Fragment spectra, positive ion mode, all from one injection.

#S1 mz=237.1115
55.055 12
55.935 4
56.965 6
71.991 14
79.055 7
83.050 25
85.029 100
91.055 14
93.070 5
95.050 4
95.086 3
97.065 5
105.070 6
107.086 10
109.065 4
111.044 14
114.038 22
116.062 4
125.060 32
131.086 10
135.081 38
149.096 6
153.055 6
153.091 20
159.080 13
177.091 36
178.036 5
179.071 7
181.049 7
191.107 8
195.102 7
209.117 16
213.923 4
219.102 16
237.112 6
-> The ion is C13H17O4+. Estimated probability 0.99. Observed at 540 s.
Annotated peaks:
m/z 237.112 precursor
m/z 219.102 C13H15O3+ (H2O lost)
m/z 209.117 C12H17O3+ (CO lost)
m/z 195.102 C11H15O3+ (C2H2O lost)
m/z 191.107 C12H15O2+ (CH2O2 lost)
m/z 181.049 C9H9O4+ (C4H8 lost)
m/z 179.071 C10H11O3+ (C3H6O lost)
m/z 177.091 C11H13O2+ (C2H4O2 lost)
m/z 159.080 C11H11O+ (C2H6O3 lost)
m/z 153.091 C9H13O2+ (C4H4O2 lost)
m/z 153.055 C8H9O3+ (C5H8O lost)
m/z 149.096 C10H13O+ (C3H4O3 lost)
m/z 135.081 C9H11O+ (C4H6O3 lost)
m/z 131.086 C10H11+ (C3H6O4 lost)
m/z 125.060 C7H9O2+ (C6H8O2 lost)
m/z 111.044 C6H7O2+ (C7H10O2 lost)
m/z 107.086 C8H11+ (C5H6O4 lost)
m/z 105.070 C8H9+ (C5H8O4 lost)
m/z 97.065 C6H9O+ (C7H8O3 lost)
m/z 93.070 C7H9+ (C6H8O4 lost)
m/z 91.055 C7H7+ (C6H10O4 lost)
m/z 85.029 C4H5O2+ (C9H12O2 lost)
m/z 83.050 C5H7O+ (C8H10O3 lost)
m/z 79.055 C6H7+ (C7H10O4 lost)
m/z 55.055 C4H7+ (C9H10O4 lost)

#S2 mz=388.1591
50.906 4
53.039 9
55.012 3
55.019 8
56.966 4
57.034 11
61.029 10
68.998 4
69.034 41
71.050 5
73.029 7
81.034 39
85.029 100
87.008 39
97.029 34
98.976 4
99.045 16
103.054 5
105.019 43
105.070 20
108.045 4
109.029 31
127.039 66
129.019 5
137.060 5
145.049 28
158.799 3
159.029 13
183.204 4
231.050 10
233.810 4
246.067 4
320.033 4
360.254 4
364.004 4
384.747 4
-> Ion C17H26NO9+, likely [M+NH4]+ of C17H22O9; structure open. Likely class: Organooxygen compounds. Estimated probability 0.97. Observed at 545 s.
Candidates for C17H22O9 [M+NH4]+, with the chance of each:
O=C(O)CC(=O)OCC1OC(OCCc2ccccc2)C(O)C(O)C1O (in silico) 15%
other 85%
Annotated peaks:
m/z 231.050 C9H11O7+ (C8H15NO2 lost)
m/z 159.029 C6H7O5+
m/z 145.049 C6H9O4+
m/z 137.060 C8H9O2+
m/z 129.019 C5H5O4+
m/z 127.039 C6H7O3+
m/z 109.029 C6H5O2+
m/z 105.070 C8H9+
m/z 105.019 C3H5O4+
m/z 103.054 C8H7+
m/z 99.045 C5H7O2+
m/z 97.029 C5H5O2+
m/z 87.008 C3H3O3+
m/z 85.029 C4H5O2+
m/z 81.034 C5H5O+
m/z 73.029 C3H5O2+
m/z 71.050 C4H7O+
m/z 69.034 C4H5O+
m/z 68.998 C3HO2+
m/z 61.029 C2H5O2+
m/z 57.034 C3H5O+
m/z 55.019 C3H3O+
m/z 53.039 C4H5+

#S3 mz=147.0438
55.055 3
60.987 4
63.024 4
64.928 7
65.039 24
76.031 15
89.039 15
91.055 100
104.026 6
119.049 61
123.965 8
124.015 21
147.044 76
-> The ion is C9H7O2+. Possibly formed in the source. Estimated probability 0.98. Observed at 536 s.
Annotated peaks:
m/z 147.044 precursor
m/z 119.049 C8H7O+ (CO lost)
m/z 91.055 C7H7+ (C2O2 lost)
m/z 89.039 C7H5+ (C2H2O2 lost)
m/z 76.031 C6H4+•
m/z 65.039 C5H5+ (C4H2O2 lost)

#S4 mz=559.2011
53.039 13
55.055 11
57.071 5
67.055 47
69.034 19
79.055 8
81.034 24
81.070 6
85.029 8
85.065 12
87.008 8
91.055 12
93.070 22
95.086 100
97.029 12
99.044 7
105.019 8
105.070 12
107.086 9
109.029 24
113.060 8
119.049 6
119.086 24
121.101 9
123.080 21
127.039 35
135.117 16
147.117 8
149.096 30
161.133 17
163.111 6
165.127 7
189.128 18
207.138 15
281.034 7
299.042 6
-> The ion is C25H35O14+. Estimated probability 0.98. Observed at 536 s.
Annotated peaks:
m/z 207.138 C13H19O2+
m/z 189.128 C13H17O+
m/z 165.127 C11H17O+
m/z 161.133 C12H17+
m/z 149.096 C10H13O+
m/z 147.117 C11H15+
m/z 135.117 C10H15+
m/z 127.039 C6H7O3+
m/z 123.080 C8H11O+
m/z 121.101 C9H13+
m/z 119.086 C9H11+
m/z 119.049 C8H7O+
m/z 113.060 C6H9O2+
m/z 109.029 C6H5O2+
m/z 107.086 C8H11+
m/z 105.070 C8H9+
m/z 105.019 C3H5O4+
m/z 99.044 C5H7O2+
m/z 97.029 C5H5O2+
m/z 95.086 C7H11+
m/z 93.070 C7H9+
m/z 91.055 C7H7+
m/z 87.008 C3H3O3+
m/z 85.065 C5H9O+
m/z 85.029 C4H5O2+
m/z 81.070 C6H9+
m/z 81.034 C5H5O+
m/z 79.055 C6H7+
m/z 69.034 C4H5O+
m/z 67.055 C5H7+
m/z 57.071 C4H9+
m/z 55.055 C4H7+
m/z 53.039 C4H5+

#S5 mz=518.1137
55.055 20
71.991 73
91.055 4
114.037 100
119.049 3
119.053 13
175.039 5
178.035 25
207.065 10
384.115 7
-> Unassigned. Observed at 537 s.

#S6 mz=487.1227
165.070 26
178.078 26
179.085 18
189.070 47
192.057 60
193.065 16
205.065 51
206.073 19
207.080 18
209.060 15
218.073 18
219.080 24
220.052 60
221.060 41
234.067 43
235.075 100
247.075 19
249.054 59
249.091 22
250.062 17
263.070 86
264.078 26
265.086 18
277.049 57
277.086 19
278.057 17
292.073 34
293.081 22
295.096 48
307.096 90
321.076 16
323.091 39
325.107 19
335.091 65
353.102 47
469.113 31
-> The ion is C24H23O11+. Estimated probability 0.93. Observed at 546 s.
Annotated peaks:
m/z 469.113 C24H21O10+ (H2O lost)
m/z 353.102 C20H17O6+ (C4H6O5 lost)
m/z 335.091 C20H15O5+ (C4H8O6 lost)
m/z 325.107 C19H17O5+ (C5H6O6 lost)
m/z 323.091 C19H15O5+ (C5H8O6 lost)
m/z 321.076 C19H13O5+ (C5H10O6 lost)
m/z 307.096 C19H15O4+ (C5H8O7 lost)
m/z 295.096 C18H15O4+ (C6H8O7 lost)
m/z 293.081 C18H13O4+ (C6H10O7 lost)
m/z 292.073 C18H12O4+•
m/z 278.057 C17H10O4+•
m/z 277.086 C18H13O3+
m/z 277.049 C17H9O4+
m/z 265.086 C17H13O3+
m/z 264.078 C17H12O3+•
m/z 263.070 C17H11O3+
m/z 250.062 C16H10O3+•
m/z 249.091 C17H13O2+
m/z 249.054 C16H9O3+
m/z 247.075 C17H11O2+
m/z 235.075 C16H11O2+
m/z 234.067 C16H10O2+•
m/z 221.060 C15H9O2+
m/z 220.052 C15H8O2+•
m/z 219.080 C16H11O+
m/z 218.073 C16H10O+•
m/z 209.060 C14H9O2+
m/z 207.080 C15H11O+
m/z 206.073 C15H10O+•
m/z 205.065 C15H9O+
m/z 193.065 C14H9O+
m/z 192.057 C14H8O+•
m/z 189.070 C15H9+
m/z 179.085 C14H11+
m/z 178.078 C14H10+•
m/z 165.070 C13H9+

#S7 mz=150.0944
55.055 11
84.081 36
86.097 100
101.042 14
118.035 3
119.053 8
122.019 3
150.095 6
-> Ion C6H16NOS+, likely [M+H]+ of C6H15NOS; structure open. Likely class: Organonitrogen compounds. Estimated probability 0.97. Observed at 540 s.
Annotated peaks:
m/z 150.095 precursor
m/z 119.053 C5H11OS+ (CH5N lost)
m/z 101.042 C5H9S+ (CH7NO lost)
m/z 86.097 C5H12N+ (CH4OS lost)
m/z 84.081 C5H10N+ (CH6OS lost)
m/z 55.055 C4H7+ (C2H9NOS lost)

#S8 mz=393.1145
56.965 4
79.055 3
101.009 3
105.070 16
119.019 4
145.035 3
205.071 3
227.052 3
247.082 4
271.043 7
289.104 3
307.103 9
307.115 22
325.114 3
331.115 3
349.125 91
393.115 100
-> Ion C17H22NaO9+, likely [M+Na]+ of C17H22O9; structure open. Estimated probability 0.94. Observed at 544 s.
Candidates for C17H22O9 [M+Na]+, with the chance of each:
O=C(O)CC(=O)OCC1OC(OCCc2ccccc2)C(O)C(O)C1O (in silico) 21%
other 79%
Annotated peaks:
m/z 393.115 precursor
m/z 349.125 C16H22NaO7+ (CO2 lost)
m/z 307.115 C14H20NaO6+ (C3H2O3 lost)
m/z 307.103 C12H19O9+ (C5H3Na lost)
m/z 271.043 C9H12NaO8+ (C8H10O lost)
m/z 247.082 C10H15O7+ (C7H7NaO2 lost)
m/z 105.070 C8H9+

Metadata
Source: Arabidopsis thaliana
Mass spectrometer: Q Exactive
Study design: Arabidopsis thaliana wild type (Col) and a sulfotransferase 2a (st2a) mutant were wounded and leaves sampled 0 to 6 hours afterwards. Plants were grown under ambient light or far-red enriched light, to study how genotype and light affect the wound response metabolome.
Genotype: sulfotransferase 2a mutant
Material: leaves
Treatment: wounding
Time: 1 h after wounding
Extract: methanol-water (1:1)
Method: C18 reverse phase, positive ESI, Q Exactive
Setting: ambient light
Data set: Athaliana WT mutant 0-6h positive mode
